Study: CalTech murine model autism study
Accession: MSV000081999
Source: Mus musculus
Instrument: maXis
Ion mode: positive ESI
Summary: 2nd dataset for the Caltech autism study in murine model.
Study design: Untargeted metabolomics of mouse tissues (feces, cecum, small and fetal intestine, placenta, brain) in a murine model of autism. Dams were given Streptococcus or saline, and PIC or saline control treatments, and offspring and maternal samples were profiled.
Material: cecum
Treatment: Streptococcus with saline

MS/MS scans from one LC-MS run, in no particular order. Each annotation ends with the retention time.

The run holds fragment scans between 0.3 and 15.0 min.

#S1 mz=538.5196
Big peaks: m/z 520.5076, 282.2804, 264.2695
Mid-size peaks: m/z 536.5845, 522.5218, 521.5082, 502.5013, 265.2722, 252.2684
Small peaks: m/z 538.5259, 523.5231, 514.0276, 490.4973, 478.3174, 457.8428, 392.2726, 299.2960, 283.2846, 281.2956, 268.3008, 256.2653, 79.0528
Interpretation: Fragments are those of a ceramide. Mass fits Cer 18:1;O2/16:0, C34H67NO3, as [M+H]+. Retention time: 13.6 min.
Assigned peaks: 252.2684 C17H34N+ | 264.2695 C18H34N+ | 282.2804 C18H36NO+ | 490.4973 C33H64NO+ (CH4O2 lost) | 520.5076 C34H66NO2+ (H2O lost) | 538.5259 precursor

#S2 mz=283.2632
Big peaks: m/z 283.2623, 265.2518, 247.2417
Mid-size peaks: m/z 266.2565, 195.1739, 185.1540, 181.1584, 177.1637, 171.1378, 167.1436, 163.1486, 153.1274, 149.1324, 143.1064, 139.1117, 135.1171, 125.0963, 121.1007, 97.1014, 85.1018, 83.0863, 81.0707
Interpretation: The ion is C18H35O2+. Retention time: 8.2 min.
Assigned peaks: 81.0707 C6H9+ | 83.0863 C6H11+ | 85.1018 C6H13+ (C12H22O2 lost) | 97.1014 C7H13+ (C11H22O2 lost) | 121.1007 C9H13+ (C9H22O2 lost) | 125.0963 C8H13O+ (C10H22O lost) | 135.1171 C10H15+ (C8H20O2 lost) | 139.1117 C9H15O+ (C9H20O lost) | 143.1064 C8H15O2+ (C10H20 lost) | 149.1324 C11H17+ (C7H18O2 lost) | 153.1274 C10H17O+ (C8H18O lost) | 167.1436 C11H19O+ (C7H16O lost) | 171.1378 C10H19O2+ (C8H16 lost) | 181.1584 C12H21O+ (C6H14O lost) | 185.1540 C11H21O2+ (C7H14 lost) | 195.1739 C13H23O+ (C5H12O lost) | 247.2417 C18H31+ (2 H2O lost) | 265.2518 C18H33O+ (H2O lost) | 283.2623 precursor

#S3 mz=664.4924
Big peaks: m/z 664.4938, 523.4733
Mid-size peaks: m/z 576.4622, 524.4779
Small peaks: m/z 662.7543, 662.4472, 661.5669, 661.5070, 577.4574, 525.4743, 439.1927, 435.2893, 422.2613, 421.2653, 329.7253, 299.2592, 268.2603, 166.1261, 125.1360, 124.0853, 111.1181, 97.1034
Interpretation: [M+H]+ of PE 30:0, C35H70NO8P (rule-based lipid annotation). Retention time: 12.6 min.
Assigned peaks: 299.2592 C18H35O3+ | 523.4733 C33H63O4+ (C2H8NO4P lost) | 576.4622 C35H62NO5+ (H9O3P lost) | 664.4938 precursor

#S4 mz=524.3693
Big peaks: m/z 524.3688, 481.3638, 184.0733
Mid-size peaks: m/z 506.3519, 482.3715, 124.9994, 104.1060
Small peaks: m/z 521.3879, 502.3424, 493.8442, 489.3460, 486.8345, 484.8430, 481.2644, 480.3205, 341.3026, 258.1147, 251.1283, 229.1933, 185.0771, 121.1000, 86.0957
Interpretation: Lipid: LPC 18:0 (C26H54NO7P, [M+H]+). Retention time: 8.2 min.
Assigned peaks: 86.0957 C5H12N+ | 124.9994 C2H6O4P+ | 184.0733 C5H15NO4P+ | 481.3638 C25H54O6P+ (HNCO lost) | 524.3688 precursor

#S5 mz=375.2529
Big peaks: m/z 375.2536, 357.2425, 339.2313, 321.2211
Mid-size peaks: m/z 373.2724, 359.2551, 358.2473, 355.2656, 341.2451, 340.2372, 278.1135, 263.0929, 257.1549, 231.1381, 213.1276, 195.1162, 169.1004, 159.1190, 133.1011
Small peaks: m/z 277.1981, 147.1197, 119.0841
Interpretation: The ion is C23H35O4+. Retention time: 4.3 min.
Assigned peaks: 133.1011 C10H13+ | 169.1004 C13H13+ | 195.1162 C15H15+ (C8H20O4 lost) | 213.1276 C15H17O+ (C8H18O3 lost) | 231.1381 C15H19O2+ (C8H16O2 lost) | 257.1549 C17H21O2+ (C6H14O2 lost) | 321.2211 C23H29O+ (3 H2O lost) | 339.2313 C23H31O2+ (2 H2O lost) | 357.2425 C23H33O3+ (H2O lost) | 375.2536 precursor
Ranked candidates for C23H34O4 [M+H]+: 0.05 Digitoxigenin, CC12CCC(O)CC1CCC1C2CCC2(C)C(C3=CC(=O)OC3)CCC12O | 0.04 CC12CCC(O)CC1CCC1C2CC(O)C2(C)C(C3=CC(=O)OC3)CCC12 | 0.04 CC12CCC(O)CC1CCC1(O)C2CCC2(C)C(C3=CC(=O)OC3)CCC21 | 0.04 CC(CC(=O)O)C1CCC2C3C(=O)CC4CC(=O)CCC4(C)C3CCC12C | 0.04 Calcitroate, C=C1C(=CC=C2CCCC3(C)C2CCC3C(C)CC(=O)O)CC(O)CC1O | 0.79 something else

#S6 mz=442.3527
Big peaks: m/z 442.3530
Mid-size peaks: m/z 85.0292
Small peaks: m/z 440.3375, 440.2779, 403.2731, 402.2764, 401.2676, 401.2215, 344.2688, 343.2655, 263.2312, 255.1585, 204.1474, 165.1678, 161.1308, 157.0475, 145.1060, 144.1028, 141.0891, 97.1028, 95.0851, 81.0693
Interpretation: Fragments are those of a acylcarnitine. Mass fits CAR 18:1;O, C25H47NO5, as [M+H]+. The places of the oxygens and of any double bond are not determined. Retention time: 5.8 min.
Assigned peaks: 81.0693 C6H9+ | 85.0292 C4H5O2+ | 95.0851 C7H11+ | 144.1028 C7H14NO2+ | 255.1585 C14H23O4+ (C11H25NO lost) | 442.3530 precursor

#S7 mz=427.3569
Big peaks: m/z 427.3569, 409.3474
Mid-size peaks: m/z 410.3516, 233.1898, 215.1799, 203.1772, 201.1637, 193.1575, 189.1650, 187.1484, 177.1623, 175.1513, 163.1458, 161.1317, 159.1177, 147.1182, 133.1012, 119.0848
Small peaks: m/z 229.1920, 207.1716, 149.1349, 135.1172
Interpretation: The ion is C29H47O2+. Retention time: 9.6 min.
Assigned peaks: 119.0848 C9H11+ | 133.1012 C10H13+ | 135.1172 C10H15+ | 159.1177 C12H15+ | 161.1317 C12H17+ | 187.1484 C14H19+ | 201.1637 C15H21+ | 215.1799 C16H23+ | 233.1898 C16H25O+ (C13H22O lost) | 409.3474 C29H45O+ (H2O lost) | 427.3569 precursor
Ranked candidates for C29H46O2 [M+H]+: 0.13 CC1(C)CCC2(O)CCC3(C)C(=CCC4C5(C)CCC(=O)C(C)(C)C5CCC43C)C2C1 | 0.11 CC1C(O)CCC2(C)C1CCC1(C)C2CC=C2C3CC(C)(C)CCC3(C=O)CCC21C | 0.07 C=C(C)C1CCC2(C)C1CCC1(C)C2CCC2C3(C)CCC(O)C(=C)C3C(O)CC21C | 0.69 something else

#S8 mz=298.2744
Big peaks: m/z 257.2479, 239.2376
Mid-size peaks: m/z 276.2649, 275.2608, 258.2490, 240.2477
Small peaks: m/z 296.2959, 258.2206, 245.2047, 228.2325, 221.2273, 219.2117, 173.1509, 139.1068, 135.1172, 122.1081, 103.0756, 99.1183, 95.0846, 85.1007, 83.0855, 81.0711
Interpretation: The ion is C18H36NO2+. Retention time: 10.0 min.
Assigned peaks: 83.0855 C6H11+ | 103.0756 C5H11O2+ (C13H25N lost) | 228.2325 C14H30NO+ (C4H6O lost) | 239.2376 C16H31O+ (C2H5NO lost) | 257.2479 C16H33O2+ (C2H3N lost)

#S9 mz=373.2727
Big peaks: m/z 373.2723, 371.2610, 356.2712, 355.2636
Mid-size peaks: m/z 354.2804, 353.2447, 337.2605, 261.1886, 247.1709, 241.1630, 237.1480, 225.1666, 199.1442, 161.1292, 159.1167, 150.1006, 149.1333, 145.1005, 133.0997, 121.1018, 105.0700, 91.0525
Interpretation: The ion is C24H37O3+. Retention time: 4.6 min.
Assigned peaks: 105.0700 C8H9+ | 121.1018 C9H13+ | 145.1005 C11H13+ | 149.1333 C11H17+ | 159.1167 C12H15+ | 237.1480 C14H21O3+ (C10H16 lost) | 355.2636 C24H35O2+ (H2O lost) | 356.2712 C24H36O2+• | 373.2723 precursor

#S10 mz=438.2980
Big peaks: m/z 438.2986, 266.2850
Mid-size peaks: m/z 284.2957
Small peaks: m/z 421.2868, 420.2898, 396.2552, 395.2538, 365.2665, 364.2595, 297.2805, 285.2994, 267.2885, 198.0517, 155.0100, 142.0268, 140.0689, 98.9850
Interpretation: Likely formula C21H44NO6P ([M+H]+, ion C21H45NO6P+). Likely class: Glycerophospholipids. Retention time: 7.4 min.
Assigned peaks: 155.0100 C3H8O5P+ | 266.2850 C18H36N+ (C3H9O6P lost) | 284.2957 C18H38NO+ (C3H7O5P lost) | 438.2986 precursor

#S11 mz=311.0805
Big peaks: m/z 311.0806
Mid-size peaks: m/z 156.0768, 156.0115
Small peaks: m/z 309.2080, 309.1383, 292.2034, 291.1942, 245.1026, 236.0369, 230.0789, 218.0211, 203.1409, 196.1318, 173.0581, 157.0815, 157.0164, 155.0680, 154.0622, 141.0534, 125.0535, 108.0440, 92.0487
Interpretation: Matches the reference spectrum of Sulfadimethoxine. Formula C12H14N4O4S, ion [M+H]+, structure COc1cc(NS(=O)(=O)c2ccc(N)cc2)nc(OC)n1. The isomer Sulfadoxine (COc1ncnc(NS(=O)(=O)c2ccc(N)cc2)c1OC) fits about as well. Retention time: 3.2 min.
Assigned peaks: 92.0487 C6H6N+ | 108.0440 C6H6NO+ | 156.0115 C6H6NO2S+ (C6H9N3O2 lost) | 156.0768 C6H10N3O2+ (C6H5NO2S lost) | 236.0369 C11H10NO3S+ (CH5N3O lost) | 245.1026 C12H13N4O2+ (H2O2S lost) | 311.0806 precursor

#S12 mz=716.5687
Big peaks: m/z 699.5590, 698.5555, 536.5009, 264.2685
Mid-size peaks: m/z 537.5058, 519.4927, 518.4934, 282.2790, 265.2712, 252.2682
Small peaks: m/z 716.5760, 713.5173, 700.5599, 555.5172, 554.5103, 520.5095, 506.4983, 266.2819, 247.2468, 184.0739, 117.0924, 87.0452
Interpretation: Likely formula C40H77NO9 ([M+H]+, ion C40H78NO9+). Retention time: 12.1 min.
Assigned peaks: 252.2682 C17H34N+ | 264.2685 C18H34N+ | 282.2790 C18H36NO+ | 518.4934 C34H64NO2+ (C6H14O7 lost) | 519.4927 C38H63+ (C2H15NO9 lost) | 520.5095 C34H66NO2+ (C6H12O7 lost) | 698.5555 C40H76NO8+ (H2O lost) | 716.5760 precursor

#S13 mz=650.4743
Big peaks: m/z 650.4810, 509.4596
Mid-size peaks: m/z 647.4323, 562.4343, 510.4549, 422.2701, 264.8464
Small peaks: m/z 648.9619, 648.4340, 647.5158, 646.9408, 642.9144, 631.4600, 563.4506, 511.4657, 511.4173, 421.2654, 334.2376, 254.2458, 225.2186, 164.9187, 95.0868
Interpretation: [M+H]+ of PE 29:0, C34H68NO8P (rule-based lipid annotation). Retention time: 12.4 min.
Assigned peaks: 334.2376 C20H32NO3+ | 650.4810 precursor

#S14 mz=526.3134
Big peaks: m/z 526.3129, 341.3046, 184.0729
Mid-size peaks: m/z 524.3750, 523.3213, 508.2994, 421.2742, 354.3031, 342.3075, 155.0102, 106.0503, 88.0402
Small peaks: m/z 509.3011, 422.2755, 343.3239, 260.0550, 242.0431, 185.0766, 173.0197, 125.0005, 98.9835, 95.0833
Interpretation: [M+H]+ of LPS 18:0, C24H48NO9P. Retention time: 8.0 min.
Assigned peaks: 88.0402 C3H6NO2+ | 106.0503 C3H8NO3+ | 125.0005 C2H6O4P+ | 155.0102 C3H8O5P+ | 184.0729 C5H15NO4P+ | 341.3046 C21H41O3+ (C3H8NO6P lost) | 526.3129 precursor

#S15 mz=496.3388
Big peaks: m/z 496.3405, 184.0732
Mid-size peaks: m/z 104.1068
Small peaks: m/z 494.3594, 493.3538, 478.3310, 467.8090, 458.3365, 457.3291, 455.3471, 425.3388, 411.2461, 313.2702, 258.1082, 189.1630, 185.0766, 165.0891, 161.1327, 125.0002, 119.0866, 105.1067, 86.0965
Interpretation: Level 3: LPC 16:0 | C24H50NO7P | [M+H]+. Branching and the place of the chain on the backbone are not determined. Retention time: 7.3 min.
Assigned peaks: 104.1068 C5H14NO+ | 125.0002 C2H6O4P+ | 184.0732 C5H15NO4P+ | 478.3310 C24H49NO6P+ (H2O lost) | 496.3405 precursor

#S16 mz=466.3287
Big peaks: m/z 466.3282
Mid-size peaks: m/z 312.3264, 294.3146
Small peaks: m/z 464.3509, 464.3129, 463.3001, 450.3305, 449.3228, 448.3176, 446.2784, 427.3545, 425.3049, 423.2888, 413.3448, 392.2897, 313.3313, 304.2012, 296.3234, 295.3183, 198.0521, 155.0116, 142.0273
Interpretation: Likely formula C23H48NO6P ([M+H]+, ion C23H49NO6P+). Retention time: 8.3 min.
Assigned peaks: 294.3146 C20H40N+ (C3H9O6P lost) | 312.3264 C20H42NO+ (C3H7O5P lost) | 423.2888 C21H44O6P+ (C2H5N lost) | 425.3049 C21H46O6P+ (C2H3N lost) | 448.3176 C23H47NO5P+ (H2O lost) | 466.3282 precursor
Ranked candidates for C23H48NO6P [M+H]+: 0.09 CCCCCCCCC=CCCCCCCCCNCCOP(=O)(O)OCC(O)CO (in silico) | 0.91 something else

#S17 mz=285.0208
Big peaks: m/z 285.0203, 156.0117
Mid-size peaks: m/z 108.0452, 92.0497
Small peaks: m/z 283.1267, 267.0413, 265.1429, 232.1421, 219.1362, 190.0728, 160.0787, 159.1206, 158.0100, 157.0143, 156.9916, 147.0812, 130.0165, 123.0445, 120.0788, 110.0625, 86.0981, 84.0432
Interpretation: Sulfachloropyridazine, C10H9ClN4O2S, [M+H]+, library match (level 2). SMILES c1(N)ccc(S(=O)(=O)Nc2ccc(Cl)nn2)cc1 Could also be Sulfaclozine (Nc1ccc(S(=O)(=O)Nc2cncc(Cl)n2)cc1). Retention time: 2.3 min.
Assigned peaks: 92.0497 C6H6N+ (C4H4ClN3O2S lost) | 108.0452 C6H6NO+ (C4H4ClN3OS lost) | 130.0165 C4H5ClN3+ (C6H5NO2S lost) | 156.0117 C6H6NO2S+ (C4H4ClN3 lost) | 285.0203 precursor

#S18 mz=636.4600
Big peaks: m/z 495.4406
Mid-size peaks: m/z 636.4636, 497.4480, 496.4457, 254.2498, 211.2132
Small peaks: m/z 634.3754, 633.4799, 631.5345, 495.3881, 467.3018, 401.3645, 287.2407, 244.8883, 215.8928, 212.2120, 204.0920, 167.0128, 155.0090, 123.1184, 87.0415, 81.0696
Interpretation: Fragments are those of a phosphatidylethanolamine. Mass fits PE 28:0, C33H66NO8P, as [M+H]+. Retention time: 11.8 min.
Assigned peaks: 401.3645 C24H49O4+ | 495.4406 C31H59O4+ (C2H8NO4P lost) | 636.4636 precursor

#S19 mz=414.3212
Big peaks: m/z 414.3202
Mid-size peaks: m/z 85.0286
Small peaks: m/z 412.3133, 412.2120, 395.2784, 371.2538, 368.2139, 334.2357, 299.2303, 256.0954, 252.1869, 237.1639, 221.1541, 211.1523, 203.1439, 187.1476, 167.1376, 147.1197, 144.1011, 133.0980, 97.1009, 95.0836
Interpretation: Fragments are those of a acylcarnitine. Mass fits CAR 16:1;O, C23H43NO5, as [M+H]+. Retention time: 5.0 min.
Assigned peaks: 85.0286 C4H5O2+ | 97.1009 C7H13+ | 144.1011 C7H14NO2+ | 187.1476 C14H19+ | 203.1439 C14H19O+ | 221.1541 C14H21O2+ (C9H23NO3 lost) | 414.3202 precursor

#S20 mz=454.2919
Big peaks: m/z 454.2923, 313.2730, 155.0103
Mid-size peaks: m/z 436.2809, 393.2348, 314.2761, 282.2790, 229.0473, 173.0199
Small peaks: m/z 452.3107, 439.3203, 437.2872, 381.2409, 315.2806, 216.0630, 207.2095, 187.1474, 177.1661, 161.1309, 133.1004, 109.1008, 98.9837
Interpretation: Lipid: LPE 16:0 (C21H44NO7P, [M+H]+). Retention time: 7.2 min.
Assigned peaks: 98.9837 H4O4P+ | 155.0103 C3H8O5P+ | 216.0630 C5H15NO6P+ | 229.0473 C6H14O7P+ | 282.2790 C18H36NO+ (C3H9O6P lost) | 313.2730 C19H37O3+ (C2H8NO4P lost) | 381.2409 C18H38O6P+ (C3H7NO lost) | 436.2809 C21H43NO6P+ (H2O lost) | 454.2923 precursor

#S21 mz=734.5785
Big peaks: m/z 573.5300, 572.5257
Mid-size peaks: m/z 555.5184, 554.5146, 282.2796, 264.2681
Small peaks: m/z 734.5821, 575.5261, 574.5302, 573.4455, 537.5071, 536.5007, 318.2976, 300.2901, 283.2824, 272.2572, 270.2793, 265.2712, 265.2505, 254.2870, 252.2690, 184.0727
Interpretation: Likely formula C40H79NO10 ([M+H]+, ion C40H80NO10+). Retention time: 11.6 min.
Assigned peaks: 264.2681 C18H34N+ | 282.2796 C18H36NO+ | 300.2901 C18H38NO2+ | 554.5146 C34H68NO4+ (C6H12O6 lost) | 572.5257 C34H70NO5+ (C6H10O5 lost) | 734.5821 precursor
